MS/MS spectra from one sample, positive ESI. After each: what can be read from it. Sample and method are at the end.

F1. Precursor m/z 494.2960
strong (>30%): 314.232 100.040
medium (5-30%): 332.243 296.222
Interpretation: The ion is C23H44NO10+. Likely class: Fatty Acyls. (p = 0.95). Retention time: 321 s.
Fragment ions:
- 332.243 C17H34NO5+
- 314.232 C17H32NO4+
- 296.222 C17H30NO3+
- 100.040 C4H6NO2+

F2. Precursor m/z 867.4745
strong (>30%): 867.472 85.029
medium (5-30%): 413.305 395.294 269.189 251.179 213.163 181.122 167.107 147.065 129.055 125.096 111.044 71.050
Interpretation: The ion is C45H71O16+. Likely class: Steroids and steroid derivatives. (p = 0.93). Retention time: 335 s.
Fragment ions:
- 867.472 C45H71O16+ precursor
- 413.305 C27H41O3+
- 395.294 C27H39O2+
- 269.189 C19H25O+
- 251.179 C19H23+
- 213.163 C16H21+
- 181.122 C11H17O2+
- 167.107 C10H15O2+
- 147.065 C6H11O4+
- 129.055 C6H9O3+
- 125.096 C8H13O+
- 111.044 C6H7O2+
- 85.029 C4H5O2+
- 71.050 C4H7O+

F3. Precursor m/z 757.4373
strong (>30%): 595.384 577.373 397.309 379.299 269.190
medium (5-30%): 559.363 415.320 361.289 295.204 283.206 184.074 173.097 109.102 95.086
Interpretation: Ion C39H65O14+, likely [M+H]+ of C39H64O14; structure open. Likely class: Steroids and steroid derivatives. (p = 0.95). Retention time: 332 s.
Fragment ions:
- 595.384 C33H55O9+
- 577.373 C33H53O8+
- 559.363 C33H51O7+
- 415.320 C27H43O3+
- 397.309 C27H41O2+
- 379.299 C27H39O+
- 361.289 C27H37+
- 295.204 C21H27O+
- 283.206 C20H27O+
- 269.190 C19H25O+
- 184.074 C9H12O4+•
- 173.097 C12H13O+
- 109.102 C8H13+
- 95.086 C7H11+

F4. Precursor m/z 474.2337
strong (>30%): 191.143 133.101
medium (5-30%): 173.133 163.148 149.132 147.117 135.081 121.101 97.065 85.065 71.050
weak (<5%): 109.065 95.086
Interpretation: Ion C22H36NO10+, likely [M+NH4]+ of C22H32O10; structure open. (p = 0.99). Retention time: 338 s.
Fragment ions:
- 191.143 C13H19O+
- 173.133 C13H17+
- 163.148 C12H19+
- 149.132 C11H17+
- 147.117 C11H15+
- 135.081 C9H11O+
- 133.101 C10H13+
- 121.101 C9H13+
- 109.065 C7H9O+
- 97.065 C6H9O+
- 95.086 C7H11+
- 85.065 C5H9O+
- 71.050 C4H7O+

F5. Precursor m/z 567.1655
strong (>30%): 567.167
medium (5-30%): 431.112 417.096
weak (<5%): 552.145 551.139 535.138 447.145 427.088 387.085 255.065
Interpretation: Unknown. Retention time: 361 s.

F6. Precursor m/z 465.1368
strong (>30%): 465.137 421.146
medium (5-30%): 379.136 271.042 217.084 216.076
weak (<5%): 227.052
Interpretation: Ion C20H26NaO11+, likely [M+Na]+ of C20H26O11; structure open. (p = 0.97). Retention time: 324 s.
Ranked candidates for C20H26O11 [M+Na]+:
- CC=Cc1cc(OC)c(OC2OC(COC(=O)CC(=O)O)C(O)C(O)C2O)c(OC)c1 (in silico): 0.18
- none of these: 0.82
Fragment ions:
- 465.137 C20H26NaO11+ precursor
- 421.146 C19H26NaO9+ (loss of CO2)
- 379.136 C17H24NaO8+ (loss of C3H2O3)
- 271.042 C9H12NaO8+
- 227.052 C8H12NaO6+
- 217.084 C11H14NaO3+

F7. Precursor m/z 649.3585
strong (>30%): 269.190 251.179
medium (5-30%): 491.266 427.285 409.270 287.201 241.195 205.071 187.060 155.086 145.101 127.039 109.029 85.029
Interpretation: Ion C35H53O11+, likely [M+H]+ of C35H52O11; structure open. Likely class: Steroids and steroid derivatives. (p = 0.94). Retention time: 353 s.
Fragment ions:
- 491.266 C27H39O8+
- 427.285 C27H39O4+
- 287.201 C19H27O2+
- 269.190 C19H25O+
- 251.179 C19H23+
- 241.195 C18H25+
- 205.071 C8H13O6+
- 187.060 C8H11O5+
- 155.086 C12H11+
- 145.101 C11H13+
- 127.039 C6H7O3+
- 109.029 C6H5O2+
- 85.029 C4H5O2+

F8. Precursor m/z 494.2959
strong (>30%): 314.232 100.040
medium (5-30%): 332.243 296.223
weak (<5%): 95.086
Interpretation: The ion is C23H44NO10+. Likely class: Fatty Acyls. (p = 0.95). Retention time: 322 s.
Fragment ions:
- 332.243 C17H34NO5+
- 314.232 C17H32NO4+
- 296.223 C17H30NO3+
- 100.040 C4H6NO2+
- 95.086 C7H11+

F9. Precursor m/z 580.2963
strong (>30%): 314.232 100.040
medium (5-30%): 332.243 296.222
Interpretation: Tentative composition C26H46NO13+. (p = 0.51). Retention time: 325 s.
Fragment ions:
- 332.243 C17H34NO5+
- 314.232 C17H32NO4+
- 296.222 C17H30NO3+

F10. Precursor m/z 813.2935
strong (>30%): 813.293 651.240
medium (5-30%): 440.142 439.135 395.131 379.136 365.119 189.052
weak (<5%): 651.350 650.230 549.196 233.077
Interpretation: Ion C39H50NaO17+, likely [M+Na]+ of C39H50O17; structure open. Likely class: Lignan glycosides. (p = 0.97). Retention time: 321 s.
Ranked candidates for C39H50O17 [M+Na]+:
- COc1cc(C2OCC3C(c4cc(OC)c(OC(CO)Cc5cc(OC)c(OC6OC(CO)C(O)C(O)C6O)c(OC)c5)c(OC)c4)OCC23)cc(OC)c1O (in silico): 0.09
- COc1cc(C2OCC3C(c4cc(OC)c(OC(CO)Cc5ccc(OC)c(OC6OC(CO)C(O)C(O)C6O)c5OC)c(OC)c4)OCC23)cc(OC)c1O (in silico): 0.06
- COc1cc(C2OCC3C(c4cc(OC)c(OC(C)C(O)c5cc(OC)c(OC6OC(CO)C(O)C(O)C6O)c(OC)c5)c(OC)c4)OCC23)cc(OC)c1O (in silico): 0.04
- none of these: 0.81
Fragment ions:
- 813.293 C39H50NaO17+ precursor
- 651.240 C33H40NaO12+
- 440.142 C31H20O3+•
- 439.135 C22H24NaO8+
- 395.131 C17H24NaO9+
- 379.136 C17H24NaO8+
- 365.119 C16H22NaO8+
- 189.052 C9H10NaO3+

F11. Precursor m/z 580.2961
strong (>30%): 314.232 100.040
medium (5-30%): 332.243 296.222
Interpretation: Tentative composition C26H46NO13+. (p = 0.51). Retention time: 319 s.
Fragment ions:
- 332.243 C17H34NO5+
- 314.232 C17H32NO4+
- 296.222 C17H30NO3+

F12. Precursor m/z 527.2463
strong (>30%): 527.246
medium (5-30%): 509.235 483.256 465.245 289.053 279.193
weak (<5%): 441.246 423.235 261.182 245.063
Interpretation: Ion C24H40NaO11+, likely [M+Na]+ of C24H40O11; structure open. (p = 0.74). Retention time: 324 s.
Fragment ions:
- 527.246 C24H40NaO11+ precursor
- 509.235 C24H38NaO10+ (loss of H2O)
- 483.256 C23H40NaO9+ (loss of CO2)
- 465.245 C23H38NaO8+ (loss of CH2O3)
- 441.246 C21H38NaO8+ (loss of C3H2O3)
- 423.235 C21H36NaO7+
- 289.053 C9H14NaO9+
- 279.193 C15H28NaO3+
- 261.182 C15H26NaO2+
- 245.063 C8H14NaO7+

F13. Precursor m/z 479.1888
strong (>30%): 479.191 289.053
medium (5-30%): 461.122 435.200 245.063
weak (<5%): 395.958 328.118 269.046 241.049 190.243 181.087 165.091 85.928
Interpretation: Ion C22H32NaO10+, likely [M+Na]+ of C22H32O10; structure open. (p = 0.94). Retention time: 339 s.
Ranked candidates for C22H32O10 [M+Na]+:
- CC1=CC(=O)CC(C)(C)C1C=CC(C)OC1OC(COC(=O)CC(=O)O)C(O)C(O)C1O (in silico): 0.16
- CC(=O)C=CC1C(C)=CC(OC2OC(COC(=O)CC(=O)O)C(O)C(O)C2O)CC1(C)C (in silico): 0.03
- none of these: 0.81
Fragment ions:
- 479.191 C22H32NaO10+ precursor
- 435.200 C21H32NaO8+ (loss of CO2)
- 289.053 C9H14NaO9+
- 245.063 C8H14NaO7+
- 241.049 C14H9O4+
- 165.091 C10H13O2+

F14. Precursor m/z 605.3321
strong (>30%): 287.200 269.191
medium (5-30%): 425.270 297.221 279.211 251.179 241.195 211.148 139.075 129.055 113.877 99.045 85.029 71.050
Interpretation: The ion is C33H49O10+. Likely class: Steroids and steroid derivatives. (p = 0.98). Retention time: 358 s.
Fragment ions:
- 425.270 C27H37O4+
- 297.221 C21H29O+
- 287.200 C19H27O2+
- 279.211 C21H27+
- 269.191 C19H25O+
- 251.179 C19H23+
- 241.195 C18H25+
- 211.148 C16H19+
- 139.075 C8H11O2+
- 129.055 C6H9O3+
- 99.045 C5H7O2+
- 85.029 C4H5O2+
- 71.050 C4H7O+

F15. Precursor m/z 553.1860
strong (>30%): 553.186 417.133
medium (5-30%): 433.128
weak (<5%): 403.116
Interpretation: Unknown. Retention time: 361 s.

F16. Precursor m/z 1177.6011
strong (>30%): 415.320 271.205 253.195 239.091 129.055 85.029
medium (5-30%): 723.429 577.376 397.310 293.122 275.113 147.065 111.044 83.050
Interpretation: The ion is C57H93O25+. Likely class: Steroids and steroid derivatives. (p = 1.00). Retention time: 339 s.
Fragment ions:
- 723.429 C39H63O12+
- 415.320 C27H43O3+
- 397.310 C27H41O2+
- 293.122 C12H21O8+
- 275.113 C12H19O7+
- 271.205 C19H27O+
- 253.195 C19H25+
- 239.091 C12H15O5+
- 147.065 C6H11O4+
- 129.055 C6H9O3+
- 111.044 C6H7O2+
- 85.029 C4H5O2+
- 83.050 C5H7O+

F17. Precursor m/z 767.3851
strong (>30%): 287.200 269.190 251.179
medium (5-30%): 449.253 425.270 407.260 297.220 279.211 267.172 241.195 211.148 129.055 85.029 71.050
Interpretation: The ion is C39H59O15+. Likely class: Steroids and steroid derivatives. (p = 0.92). Retention time: 344 s.
Fragment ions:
- 449.253 C25H37O7+
- 425.270 C27H37O4+
- 407.260 C27H35O3+
- 287.200 C19H27O2+
- 279.211 C21H27+
- 269.190 C19H25O+
- 251.179 C19H23+
- 241.195 C18H25+
- 211.148 C16H19+
- 129.055 C6H9O3+
- 85.029 C4H5O2+
- 71.050 C4H7O+

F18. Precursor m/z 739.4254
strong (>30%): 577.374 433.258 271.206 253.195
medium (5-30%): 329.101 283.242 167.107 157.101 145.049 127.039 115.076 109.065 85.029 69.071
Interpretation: The ion is C39H63O13+. Likely class: Steroids and steroid derivatives. (p = 0.92). Retention time: 317 s.
Fragment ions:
- 577.374 C33H53O8+
- 433.258 C25H37O6+
- 329.101 C18H17O6+
- 283.242 C21H31+
- 271.206 C19H27O+
- 253.195 C19H25+
- 167.107 C10H15O2+
- 157.101 C12H13+
- 145.049 C6H9O4+
- 127.039 C6H7O3+
- 115.076 C6H11O2+
- 109.065 C7H9O+
- 85.029 C4H5O2+
- 69.071 C5H9+

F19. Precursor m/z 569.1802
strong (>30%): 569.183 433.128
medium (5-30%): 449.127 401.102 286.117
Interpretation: Unknown. Retention time: 343 s.

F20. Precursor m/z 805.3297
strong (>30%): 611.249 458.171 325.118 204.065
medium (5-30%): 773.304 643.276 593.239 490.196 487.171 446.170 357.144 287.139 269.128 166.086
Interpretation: [M+H]+, C41H48N4O13, C=CC1=C(C)C(=Cc2[nH]c(C3c4[nH]c(Cc5[nH]c(C=O)c(C)c5CCOC5OC(CO)C(O)C(O)C5O)c(C)c4C(=O)C3C(=O)OC)c(CCC(=O)O)c2C)NC1=O, Ep-PxB-5 [level 2] A positional isomer or stereoisomer could give the same spectrum. Retention time: 352 s.
Fragment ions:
- 773.304 C40H45N4O12+ (loss of CH4O)
- 643.276 C35H39N4O8+
- 490.196 C27H28N3O6+
- 487.171 C24H27N2O9+
- 458.171 C26H24N3O5+
- 446.170 C25H24N3O5+
- 357.144 C19H21N2O5+
- 325.118 C18H17N2O4+
- 287.139 C16H19N2O3+
- 269.128 C16H17N2O2+
- 204.065 C11H10NO3+
- 166.086 C9H12NO2+

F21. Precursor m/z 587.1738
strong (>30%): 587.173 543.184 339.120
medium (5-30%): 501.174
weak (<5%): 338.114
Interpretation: Ion C27H32NaO13+, likely [M+Na]+ of C27H32O13; structure open. (p = 0.96). Retention time: 340 s.
Fragment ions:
- 587.173 C27H32NaO13+ precursor
- 543.184 C26H32NaO11+ (loss of CO2)
- 501.174 C24H30NaO10+ (loss of C3H2O3)
- 339.120 C18H20NaO5+

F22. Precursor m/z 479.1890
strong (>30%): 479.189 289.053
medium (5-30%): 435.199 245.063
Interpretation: Ion C22H32NaO10+, likely [M+Na]+ of C22H32O10; structure open. (p = 0.99). Retention time: 336 s.
Ranked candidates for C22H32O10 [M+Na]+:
- CC1=CC(=O)CC(C)(C)C1C=CC(C)OC1OC(COC(=O)CC(=O)O)C(O)C(O)C1O (in silico): 0.16
- CC(=O)C=CC1C(C)=CC(OC2OC(COC(=O)CC(=O)O)C(O)C(O)C2O)CC1(C)C (in silico): 0.03
- none of these: 0.81
Fragment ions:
- 479.189 C22H32NaO10+ precursor
- 435.199 C21H32NaO8+ (loss of CO2)
- 289.053 C9H14NaO9+
- 245.063 C8H14NaO7+

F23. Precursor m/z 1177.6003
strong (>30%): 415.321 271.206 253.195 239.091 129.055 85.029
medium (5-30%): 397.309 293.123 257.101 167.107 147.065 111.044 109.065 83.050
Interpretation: The ion is C57H93O25+. Likely class: Steroids and steroid derivatives. (p = 1.00). Retention time: 320 s.
Fragment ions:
- 415.321 C27H43O3+
- 397.309 C27H41O2+
- 293.123 C12H21O8+
- 271.206 C19H27O+
- 257.101 C12H17O6+
- 253.195 C19H25+
- 239.091 C12H15O5+
- 167.107 C10H15O2+
- 147.065 C6H11O4+
- 129.055 C6H9O3+
- 111.044 C6H7O2+
- 109.065 C7H9O+
- 85.029 C4H5O2+
- 83.050 C5H7O+

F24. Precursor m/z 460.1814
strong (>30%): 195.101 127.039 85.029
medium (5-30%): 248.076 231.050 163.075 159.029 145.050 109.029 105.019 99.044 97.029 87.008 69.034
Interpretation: Ion C20H30NO11+, likely [M+NH4]+ of C20H26O11; structure open. (p = 0.99). Retention time: 325 s.
Ranked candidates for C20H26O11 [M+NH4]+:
- C=CCc1cc(OC)c(OC2OC(COC(=O)CC(=O)O)C(O)C(O)C2O)c(OC)c1 (in silico): 0.11
- none of these: 0.89
Fragment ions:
- 248.076 C9H14NO7+
- 231.050 C9H11O7+
- 195.101 C11H15O3+
- 163.075 C10H11O2+
- 159.029 C6H7O5+
- 145.050 C6H9O4+
- 127.039 C6H7O3+
- 109.029 C6H5O2+
- 105.019 C3H5O4+
- 99.044 C5H7O2+
- 97.029 C5H5O2+
- 87.008 C3H3O3+
- 85.029 C4H5O2+
- 69.034 C4H5O+

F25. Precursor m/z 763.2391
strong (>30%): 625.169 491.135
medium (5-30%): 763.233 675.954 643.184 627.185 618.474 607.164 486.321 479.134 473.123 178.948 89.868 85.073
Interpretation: No annotation. Retention time: 363 s.

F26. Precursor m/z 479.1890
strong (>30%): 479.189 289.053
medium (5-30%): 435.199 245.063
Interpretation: Ion C22H32NaO10+, likely [M+Na]+ of C22H32O10; structure open. (p = 0.99). Retention time: 337 s.
Ranked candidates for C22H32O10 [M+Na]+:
- CC1=CC(=O)CC(C)(C)C1C=CC(C)OC1OC(COC(=O)CC(=O)O)C(O)C(O)C1O (in silico): 0.16
- CC(=O)C=CC1C(C)=CC(OC2OC(COC(=O)CC(=O)O)C(O)C(O)C2O)CC1(C)C (in silico): 0.03
- none of these: 0.81
Fragment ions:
- 479.189 C22H32NaO10+ precursor
- 435.199 C21H32NaO8+ (loss of CO2)
- 289.053 C9H14NaO9+
- 245.063 C8H14NaO7+

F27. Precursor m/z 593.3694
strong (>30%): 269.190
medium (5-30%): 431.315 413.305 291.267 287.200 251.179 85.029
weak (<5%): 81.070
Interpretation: The ion is C33H53O9+. Likely class: Steroids and steroid derivatives. (p = 1.00). Retention time: 330 s.
Fragment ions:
- 431.315 C27H43O4+
- 413.305 C27H41O3+
- 291.267 C20H35O+
- 287.200 C19H27O2+
- 269.190 C19H25O+
- 251.179 C19H23+
- 85.029 C4H5O2+
- 81.070 C6H9+

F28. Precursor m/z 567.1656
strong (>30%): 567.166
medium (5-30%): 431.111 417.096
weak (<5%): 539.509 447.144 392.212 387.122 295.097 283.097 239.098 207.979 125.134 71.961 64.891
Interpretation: Unassigned. Retention time: 364 s.

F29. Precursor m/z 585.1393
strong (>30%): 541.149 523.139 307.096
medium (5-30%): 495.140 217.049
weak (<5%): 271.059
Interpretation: Unassigned. Retention time: 356 s.

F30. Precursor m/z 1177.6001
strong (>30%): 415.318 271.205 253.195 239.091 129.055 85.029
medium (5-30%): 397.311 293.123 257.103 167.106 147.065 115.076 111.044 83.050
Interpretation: The ion is C57H93O25+. Likely class: Steroids and steroid derivatives. (p = 1.00). Retention time: 318 s.
Fragment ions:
- 397.311 C27H41O2+
- 293.123 C12H21O8+
- 271.205 C19H27O+
- 253.195 C19H25+
- 239.091 C12H15O5+
- 167.106 C10H15O2+
- 147.065 C6H11O4+
- 129.055 C6H9O3+
- 115.076 C6H11O2+
- 111.044 C6H7O2+
- 85.029 C4H5O2+
- 83.050 C5H7O+

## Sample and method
Source: Arisaema triphyllum
MS platform: Orbitrap Fusion
Material: leaf
Setting: botanical garden, adult live plants
Study: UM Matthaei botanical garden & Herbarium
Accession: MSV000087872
